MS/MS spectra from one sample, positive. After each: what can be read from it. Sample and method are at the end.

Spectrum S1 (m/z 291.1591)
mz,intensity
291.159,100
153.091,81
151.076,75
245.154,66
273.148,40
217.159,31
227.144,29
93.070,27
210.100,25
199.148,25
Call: Composition C17H23O4+; not identified further. Elutes at 8.1 min.
Peaks: 93.070 C7H9+; 151.076 C9H11O2+; 153.091 C9H13O2+; 199.148 C15H19+; 217.159 C15H21O+; 227.144 C16H19O+; 245.154 C16H21O2+; 273.148 C17H21O3+; 291.159 C17H23O4+ precursor

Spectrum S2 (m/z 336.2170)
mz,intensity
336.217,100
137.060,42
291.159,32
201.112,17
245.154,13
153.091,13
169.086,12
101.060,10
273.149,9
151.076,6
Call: C19H30NO4+; most likely C19H26O4 as [M+NH4]+. No structure assigned. Elutes at 8.1 min.
Peaks: 101.060 C5H9O2+; 137.060 C8H9O2+; 151.076 C9H11O2+; 153.091 C9H13O2+; 169.086 C9H13O3+; 201.112 C10H17O4+; 245.154 C16H21O2+; 273.149 C17H21O3+; 291.159 C17H23O4+; 336.217 C19H30NO4+ precursor

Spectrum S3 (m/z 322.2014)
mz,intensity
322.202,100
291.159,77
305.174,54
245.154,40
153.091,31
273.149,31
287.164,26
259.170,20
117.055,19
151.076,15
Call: Composition C18H28NO4+; not identified further. Elutes at 8.1 min.
Peaks: 117.055 C5H9O3+; 151.076 C9H11O2+; 153.091 C9H13O2+; 245.154 C16H21O2+; 259.170 C17H23O2+; 273.149 C17H21O3+; 287.164 C18H23O3+; 291.159 C17H23O4+; 305.174 C18H25O4+; 322.202 C18H28NO4+ precursor

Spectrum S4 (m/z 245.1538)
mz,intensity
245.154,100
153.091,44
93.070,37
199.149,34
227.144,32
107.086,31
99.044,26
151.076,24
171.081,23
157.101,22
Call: Composition C16H21O2+; not identified further. Possibly an in-source product of S3. Elutes at 8.1 min.
Peaks: 93.070 C7H9+; 99.044 C5H7O2+; 107.086 C8H11+; 151.076 C9H11O2+; 153.091 C9H13O2+; 157.101 C12H13+; 171.081 C12H11O+; 199.149 C15H19+; 227.144 C16H19O+; 245.154 C16H21O2+ precursor

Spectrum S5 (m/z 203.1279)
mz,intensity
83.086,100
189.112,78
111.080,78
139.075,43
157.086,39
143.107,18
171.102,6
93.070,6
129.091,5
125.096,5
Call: C10H19O4+; most likely C10H18O4 as [M+H]+. No structure assigned. Likely class: Fatty Acyls. Elutes at 8.2 min.
Peaks: 83.086 C6H11+; 93.070 C7H9+; 111.080 C7H11O+; 125.096 C8H13O+; 129.091 C7H13O2+; 139.075 C8H11O2+; 143.107 C8H15O2+; 157.086 C8H13O3+; 171.102 C9H15O3+; 189.112 C9H17O4+
Ranked candidates for C10H18O4 [M+H]+: 8-ethoxy-8-oxooctanoic acid, CCOC(=O)CCCCCCC(=O)O (0.18); Dimethyl suberate, COC(=O)CCCCCCC(=O)OC (0.13); Sebacic acid, O=C(O)CCCCCCCCC(=O)O (0.09); COC(=O)CCCCCCCC(=O)O (0.08); not listed (0.52)

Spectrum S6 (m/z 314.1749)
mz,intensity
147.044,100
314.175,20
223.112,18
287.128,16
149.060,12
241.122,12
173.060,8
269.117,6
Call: Composition C19H24NO3+; not identified further. Elutes at 8.2 min.
Peaks: 147.044 C9H7O2+; 149.060 C9H9O2+; 173.060 C11H9O2+; 223.112 C16H15O+; 241.122 C16H17O2+; 269.117 C17H17O3+; 314.175 C19H24NO3+ precursor

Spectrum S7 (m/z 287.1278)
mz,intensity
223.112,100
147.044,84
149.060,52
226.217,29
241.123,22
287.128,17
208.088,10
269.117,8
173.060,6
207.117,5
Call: Composition C17H19O4+; not identified further. Elutes at 8.2 min.
Peaks: 147.044 C9H7O2+; 149.060 C9H9O2+; 173.060 C11H9O2+; 207.117 C16H15+; 208.088 C15H12O+•; 223.112 C16H15O+; 241.123 C16H17O2+; 269.117 C17H17O3+; 287.128 C17H19O4+ precursor

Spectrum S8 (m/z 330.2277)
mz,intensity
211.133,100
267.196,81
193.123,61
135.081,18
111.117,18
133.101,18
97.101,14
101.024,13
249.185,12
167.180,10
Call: C17H32NO5+; most likely C17H28O5 as [M+NH4]+. No structure assigned. Elutes at 8.3 min.
Peaks: 97.101 C7H13+; 101.024 C4H5O3+; 111.117 C8H15+; 133.101 C10H13+; 135.081 C9H11O+; 167.180 C12H23+; 211.133 C12H19O3+; 249.185 C16H25O2+; 267.196 C16H27O3+

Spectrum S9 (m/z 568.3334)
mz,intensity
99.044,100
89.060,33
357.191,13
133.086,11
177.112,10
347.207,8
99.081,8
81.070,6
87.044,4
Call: C26H50NO12+; most likely C26H46O12 as [M+NH4]+. No structure assigned. Elutes at 8.3 min.
Peaks: 81.070 C6H9+; 87.044 C4H7O2+; 89.060 C4H9O2+; 99.044 C5H7O2+; 99.081 C6H11O+; 133.086 C6H13O3+; 177.112 C8H17O4+; 347.207 C17H31O7+

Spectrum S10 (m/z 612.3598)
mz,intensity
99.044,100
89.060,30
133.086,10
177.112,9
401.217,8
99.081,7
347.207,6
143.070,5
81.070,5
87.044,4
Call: C28H54NO13+; most likely C28H50O13 as [M+NH4]+. No structure assigned. Likely class: Carboxylic acids and derivatives. Elutes at 8.3 min.
Peaks: 81.070 C6H9+; 89.060 C4H9O2+; 99.044 C5H7O2+; 99.081 C6H11O+; 133.086 C6H13O3+; 143.070 C7H11O3+; 177.112 C8H17O4+; 347.207 C17H31O7+

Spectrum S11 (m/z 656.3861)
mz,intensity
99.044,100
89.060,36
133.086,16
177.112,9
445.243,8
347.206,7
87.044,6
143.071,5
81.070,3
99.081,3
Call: C30H58NO14+; most likely C30H54O14 as [M+NH4]+. No structure assigned. Likely class: Carboxylic acids and derivatives. Elutes at 8.3 min.
Peaks: 87.044 C4H7O2+; 89.060 C4H9O2+; 99.044 C5H7O2+; 133.086 C6H13O3+; 143.071 C7H11O3+; 177.112 C8H17O4+; 347.206 C17H31O7+

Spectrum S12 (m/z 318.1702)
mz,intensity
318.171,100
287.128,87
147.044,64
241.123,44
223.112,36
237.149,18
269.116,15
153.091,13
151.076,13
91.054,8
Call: Composition C18H24NO4+; not identified further. Elutes at 8.3 min.
Peaks: 91.054 C7H7+; 147.044 C9H7O2+; 151.076 C9H11O2+; 153.091 C9H13O2+; 223.112 C16H15O+; 237.149 C14H21O3+; 241.123 C16H17O2+; 287.128 C17H19O4+; 318.171 C18H24NO4+ precursor

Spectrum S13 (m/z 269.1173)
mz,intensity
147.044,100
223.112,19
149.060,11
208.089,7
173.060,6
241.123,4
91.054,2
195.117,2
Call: Composition C17H17O3+; not identified further. Elutes at 8.4 min.
Peaks: 147.044 C9H7O2+; 149.060 C9H9O2+; 173.060 C11H9O2+; 223.112 C16H15O+

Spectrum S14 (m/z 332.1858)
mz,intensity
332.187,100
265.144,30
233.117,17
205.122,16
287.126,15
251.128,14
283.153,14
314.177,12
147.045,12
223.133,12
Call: Tentative composition C19H26NO4+. Elutes at 8.4 min.
Peaks: 147.045 C9H7O2+; 205.122 C13H17O2+; 223.133 C13H19O3+; 233.117 C14H17O3+; 251.128 C14H19O4+; 265.144 C15H21O4+; 332.187 C19H26NO4+ precursor

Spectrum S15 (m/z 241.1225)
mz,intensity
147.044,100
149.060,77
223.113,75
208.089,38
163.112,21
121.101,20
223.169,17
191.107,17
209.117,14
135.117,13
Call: Composition C16H17O2+; not identified further. Elutes at 8.4 min.
Peaks: 121.101 C9H13+; 147.044 C9H7O2+; 149.060 C9H9O2+; 191.107 C12H15O2+; 208.089 C15H12O+•; 223.113 C16H15O+

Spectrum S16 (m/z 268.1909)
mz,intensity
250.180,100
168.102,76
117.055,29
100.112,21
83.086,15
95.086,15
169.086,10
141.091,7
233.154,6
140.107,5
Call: Composition C15H26NO3+; not identified further. Elutes at 8.4 min.
Peaks: 83.086 C6H11+; 95.086 C7H11+; 100.112 C6H14N+; 117.055 C5H9O3+; 140.107 C8H14NO+; 141.091 C8H13O2+; 168.102 C9H14NO2+; 169.086 C9H13O3+; 233.154 C15H21O2+; 250.180 C15H24NO2+

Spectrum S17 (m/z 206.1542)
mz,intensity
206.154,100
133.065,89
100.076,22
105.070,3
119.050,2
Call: C13H20NO+; most likely C13H19NO as [M+H]+. No structure assigned. Likely class: Benzene and substituted derivatives. Elutes at 8.4 min.
Peaks: 100.076 C5H10NO+; 133.065 C9H9O+; 206.154 C13H20NO+ precursor

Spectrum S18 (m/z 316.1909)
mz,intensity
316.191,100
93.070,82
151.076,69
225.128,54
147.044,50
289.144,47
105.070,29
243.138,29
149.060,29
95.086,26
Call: C19H26NO3+; most likely C19H25NO3 as [M+H]+. No structure assigned. Elutes at 8.6 min.
Peaks: 93.070 C7H9+; 95.086 C7H11+; 105.070 C8H9+; 147.044 C9H7O2+; 149.060 C9H9O2+; 151.076 C9H11O2+; 225.128 C16H17O+; 243.138 C16H19O2+; 316.191 C19H26NO3+ precursor

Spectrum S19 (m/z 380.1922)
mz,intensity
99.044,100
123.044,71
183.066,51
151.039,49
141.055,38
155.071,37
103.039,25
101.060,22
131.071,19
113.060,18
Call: C16H30NO9+; most likely C16H26O9 as [M+NH4]+. No structure assigned. Elutes at 8.7 min.
Peaks: 99.044 C5H7O2+; 101.060 C5H9O2+; 103.039 C4H7O3+; 113.060 C6H9O2+; 123.044 C7H7O2+; 131.071 C6H11O3+; 141.055 C7H9O3+; 151.039 C8H7O3+; 155.071 C8H11O3+; 183.066 C9H11O4+

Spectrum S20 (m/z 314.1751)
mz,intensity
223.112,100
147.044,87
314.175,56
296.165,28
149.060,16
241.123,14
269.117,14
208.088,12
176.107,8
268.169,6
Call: Composition C19H24NO3+; not identified further. Elutes at 8.8 min.
Peaks: 147.044 C9H7O2+; 149.060 C9H9O2+; 176.107 C11H14NO+; 208.088 C15H12O+•; 223.112 C16H15O+; 241.123 C16H17O2+; 268.169 C18H22NO+; 269.117 C17H17O3+; 296.165 C19H22NO2+; 314.175 C19H24NO3+ precursor

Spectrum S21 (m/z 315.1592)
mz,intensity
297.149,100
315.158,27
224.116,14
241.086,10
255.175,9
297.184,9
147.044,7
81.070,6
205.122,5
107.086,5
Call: Composition C19H23O4+; not identified further. Elutes at 8.8 min.
Peaks: 81.070 C6H9+; 107.086 C8H11+; 147.044 C9H7O2+; 205.122 C13H17O2+; 241.086 C15H13O3+; 297.149 C19H21O3+; 315.158 C19H23O4+ precursor

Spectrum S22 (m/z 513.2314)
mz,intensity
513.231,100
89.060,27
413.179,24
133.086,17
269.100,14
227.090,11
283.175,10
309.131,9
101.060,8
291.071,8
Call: C23H38NaO11+; most likely C23H38O11 as [M+Na]+. No structure assigned. Elutes at 8.9 min.
Peaks: 89.060 C4H9O2+; 101.060 C5H9O2+; 133.086 C6H13O3+; 227.090 C9H16NaO5+; 269.100 C11H18NaO6+; 283.175 C12H27O7+; 291.071 C11H15O9+; 309.131 C14H22NaO6+; 413.179 C18H30NaO9+; 513.231 C23H38NaO11+ precursor

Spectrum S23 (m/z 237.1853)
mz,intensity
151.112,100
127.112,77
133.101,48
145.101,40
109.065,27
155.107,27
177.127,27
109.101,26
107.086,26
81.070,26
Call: Composition C15H25O2+; not identified further. Elutes at 8.9 min.
Peaks: 81.070 C6H9+; 107.086 C8H11+; 109.065 C7H9O+; 109.101 C8H13+; 127.112 C8H15O+; 133.101 C10H13+; 151.112 C10H15O+; 155.107 C9H15O2+; 177.127 C12H17O+

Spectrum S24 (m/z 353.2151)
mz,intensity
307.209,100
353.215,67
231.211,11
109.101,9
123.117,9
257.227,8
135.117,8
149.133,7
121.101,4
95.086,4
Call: C20H33O3S+; most likely C20H32O3S as [M+H]+. No structure assigned. Elutes at 8.9 min.
Peaks: 95.086 C7H11+; 109.101 C8H13+; 121.101 C9H13+; 123.117 C9H15+; 135.117 C10H15+; 149.133 C11H17+; 231.211 C17H27+; 257.227 C19H29+; 307.209 C19H31OS+; 353.215 C20H33O3S+ precursor

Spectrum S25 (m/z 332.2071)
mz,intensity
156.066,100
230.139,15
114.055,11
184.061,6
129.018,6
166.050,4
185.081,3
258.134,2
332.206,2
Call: Composition C16H30NO6+; not identified further. Elutes at 9.0 min.
Peaks: 114.055 C5H8NO2+; 129.018 C5H5O4+; 156.066 C7H10NO3+; 230.139 C11H20NO4+; 332.206 C16H30NO6+ precursor

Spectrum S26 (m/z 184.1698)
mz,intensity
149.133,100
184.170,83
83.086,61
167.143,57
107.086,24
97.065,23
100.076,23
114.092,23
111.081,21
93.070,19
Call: Composition C11H22NO+; not identified further. Elutes at 9.0 min.
Peaks: 83.086 C6H11+; 93.070 C7H9+; 97.065 C6H9O+; 100.076 C5H10NO+; 107.086 C8H11+; 111.081 C7H11O+; 114.092 C6H12NO+; 149.133 C11H17+; 167.143 C11H19O+; 184.170 C11H22NO+ precursor
Ranked candidates for C11H23NO2 [M+H-H2O]+: 3-hydroxyundecanamide, CCCCCCCCC(O)CC(N)=O (0.05); not listed (0.95)

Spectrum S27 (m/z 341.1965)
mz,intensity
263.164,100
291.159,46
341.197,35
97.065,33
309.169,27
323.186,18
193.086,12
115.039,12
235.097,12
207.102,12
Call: Composition C18H29O6+; not identified further. Elutes at 9.0 min.
Peaks: 97.065 C6H9O+; 115.039 C5H7O3+; 193.086 C11H13O3+; 207.102 C12H15O3+; 263.164 C16H23O3+; 291.159 C17H23O4+; 309.169 C17H25O5+; 323.186 C18H27O5+; 341.197 C18H29O6+ precursor

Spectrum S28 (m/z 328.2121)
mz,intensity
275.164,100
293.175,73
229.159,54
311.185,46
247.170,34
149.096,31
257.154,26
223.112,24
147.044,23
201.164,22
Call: C17H30NO5+; most likely C17H26O5 as [M+NH4]+. No structure assigned. Elutes at 9.0 min.
Peaks: 147.044 C9H7O2+; 149.096 C10H13O+; 201.164 C15H21+; 229.159 C16H21O+; 247.170 C16H23O2+; 257.154 C17H21O2+; 275.164 C17H23O3+; 293.175 C17H25O4+; 311.185 C17H27O5+

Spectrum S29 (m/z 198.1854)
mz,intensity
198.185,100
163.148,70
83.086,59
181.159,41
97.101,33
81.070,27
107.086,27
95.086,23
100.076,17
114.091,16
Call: Composition C12H24NO+; not identified further. Elutes at 9.1 min.
Peaks: 81.070 C6H9+; 83.086 C6H11+; 95.086 C7H11+; 97.101 C7H13+; 100.076 C5H10NO+; 107.086 C8H11+; 114.091 C6H12NO+; 163.148 C12H19+; 181.159 C12H21O+; 198.185 C12H24NO+ precursor

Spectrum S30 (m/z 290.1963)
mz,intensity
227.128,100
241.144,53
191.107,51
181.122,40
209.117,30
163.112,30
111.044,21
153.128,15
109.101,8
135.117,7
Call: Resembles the [M+NH4]+ spectrum of 4-Oxododecanedioic acid (O=C(O)CCCCCCCC(=O)CCC(=O)O, m/z 262.1649); the precursor differs by +C2H4. Ion C14H28NO5+, neutral C14H24O5. The scaffold is a hypothesis. Elutes at 9.1 min.
Peaks: 109.101 C8H13+; 111.044 C6H7O2+; 135.117 C10H15+; 153.128 C10H17O+; 163.112 C11H15O+; 181.122 C11H17O2+; 191.107 C12H15O2+; 209.117 C12H17O3+; 227.128 C12H19O4+

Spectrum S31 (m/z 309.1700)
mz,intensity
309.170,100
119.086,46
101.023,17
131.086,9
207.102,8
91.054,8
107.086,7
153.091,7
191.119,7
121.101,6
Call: Composition C17H25O5+; not identified further. Elutes at 9.2 min.
Peaks: 91.054 C7H7+; 101.023 C4H5O3+; 107.086 C8H11+; 119.086 C9H11+; 121.101 C9H13+; 131.086 C10H11+; 153.091 C9H13O2+; 207.102 C12H15O3+; 309.170 C17H25O5+ precursor

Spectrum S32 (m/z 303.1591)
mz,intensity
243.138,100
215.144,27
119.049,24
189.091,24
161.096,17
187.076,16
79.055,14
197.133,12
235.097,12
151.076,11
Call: Composition C18H23O4+; not identified further. Elutes at 9.2 min.
Peaks: 79.055 C6H7+; 119.049 C8H7O+; 151.076 C9H11O2+; 161.096 C11H13O+; 187.076 C12H11O2+; 189.091 C12H13O2+; 197.133 C15H17+; 215.144 C15H19O+; 235.097 C13H15O4+; 243.138 C16H19O2+

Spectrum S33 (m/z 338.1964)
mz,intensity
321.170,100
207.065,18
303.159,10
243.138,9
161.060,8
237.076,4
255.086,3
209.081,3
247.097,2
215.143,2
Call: C18H28NO5+; most likely C18H24O5 as [M+NH4]+. No structure assigned. Elutes at 9.3 min.
Peaks: 161.060 C10H9O2+; 207.065 C11H11O4+; 237.076 C12H13O5+; 243.138 C16H19O2+; 303.159 C18H23O4+; 321.170 C18H25O5+

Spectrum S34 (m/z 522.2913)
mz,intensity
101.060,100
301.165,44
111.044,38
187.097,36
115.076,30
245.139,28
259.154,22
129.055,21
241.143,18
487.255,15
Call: C24H44NO11+; most likely C24H40O11 as [M+NH4]+. No structure assigned. Elutes at 9.3 min.
Peaks: 101.060 C5H9O2+; 111.044 C6H7O2+; 115.076 C6H11O2+; 129.055 C6H9O3+; 187.097 C9H15O4+; 241.143 C13H21O4+; 245.139 C12H21O5+; 259.154 C13H23O5+; 301.165 C15H25O6+; 487.255 C24H39O10+

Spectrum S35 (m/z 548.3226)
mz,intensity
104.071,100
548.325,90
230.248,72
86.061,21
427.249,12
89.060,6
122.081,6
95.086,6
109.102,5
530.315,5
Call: Tentative composition C30H46NO8+. Elutes at 9.3 min.
Peaks: 86.061 C4H8NO+; 95.086 C7H11+; 104.071 C4H10NO2+; 109.102 C8H13+; 122.081 C4H12NO3+; 230.248 C14H32NO+; 427.249 C26H35O5+; 548.325 C30H46NO8+ precursor

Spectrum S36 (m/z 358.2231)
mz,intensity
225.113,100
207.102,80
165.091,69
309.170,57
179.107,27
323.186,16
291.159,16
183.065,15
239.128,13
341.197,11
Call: C18H32NO6+; most likely C18H28O6 as [M+NH4]+. No structure assigned. Elutes at 9.3 min.
Peaks: 165.091 C10H13O2+; 179.107 C11H15O2+; 183.065 C9H11O4+; 225.113 C12H17O4+; 239.128 C13H19O4+; 291.159 C17H23O4+; 309.170 C17H25O5+; 323.186 C18H27O5+; 341.197 C18H29O6+

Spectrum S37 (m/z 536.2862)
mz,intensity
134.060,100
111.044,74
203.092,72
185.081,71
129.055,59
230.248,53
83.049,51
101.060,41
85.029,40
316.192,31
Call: Composition C28H42NO9+; not identified further. Elutes at 9.3 min.
Peaks: 83.049 C5H7O+; 85.029 C4H5O2+; 101.060 C5H9O2+; 111.044 C6H7O2+; 129.055 C6H9O3+; 134.060 C8H8NO+; 185.081 C9H13O4+; 203.092 C9H15O5+; 230.248 C14H32NO+; 316.192 C19H26NO3+

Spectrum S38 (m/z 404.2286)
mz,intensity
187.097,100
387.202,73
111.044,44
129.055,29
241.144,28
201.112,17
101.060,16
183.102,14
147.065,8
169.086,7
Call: C19H34NO8+; most likely C19H30O8 as [M+NH4]+. No structure assigned. Elutes at 9.4 min.
Peaks: 101.060 C5H9O2+; 111.044 C6H7O2+; 129.055 C6H9O3+; 147.065 C6H11O4+; 169.086 C9H13O3+; 183.102 C10H15O3+; 187.097 C9H15O4+; 201.112 C10H17O4+; 241.144 C13H21O4+; 387.202 C19H31O8+

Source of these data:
Source given for the study: environmental samples
Acquired on: Q Exactive
Study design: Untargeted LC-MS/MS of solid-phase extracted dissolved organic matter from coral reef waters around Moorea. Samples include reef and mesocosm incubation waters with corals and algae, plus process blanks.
Setting: coral reef, Moorea
Material: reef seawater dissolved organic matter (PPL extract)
Extract: solid-phase extraction (PPL)
Study: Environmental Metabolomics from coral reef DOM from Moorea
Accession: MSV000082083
